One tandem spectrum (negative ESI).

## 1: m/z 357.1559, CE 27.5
59.0139=41 (C2H3O2-)
69.0052=15
71.0139=49 (C3H3O2-)
73.0295=19 (C3H5O2-)
83.0139=11 (C4H3O2-)
85.0296=26 (C4H5O2-)
89.0246=9 (C3H5O3-)
99.0089=7 (C4H3O3-)
101.0245=39 (C4H5O3-)
113.0246=18 (C5H5O3-)
121.0296=9
180.0794=54
195.1028=72 (C11H15O3- (C6H10O5 lost))
357.1559=100 (C17H25O8- (precursor))
Annotation: Level 3: related to the [M-H]- ion of 2-[4-(3-hydroxybutyl)phenoxy]-6-(hydroxymethyl)oxane-3,4,5-triol, CC(O)CCc1ccc(OC2OC(CO)C(O)C(O)C2O)cc1, with +CH2O (+30.0106 Da). 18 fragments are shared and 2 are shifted. Formula C17H26O8, [M-H]-. The formula is firmer than the structure.

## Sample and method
Species named by the depositors: Schisandra chinensis
Mass spectrometer: Q Exactive
Title: Reference metabolome of Schisandra chinensis, several tissues, redundant spectra removed
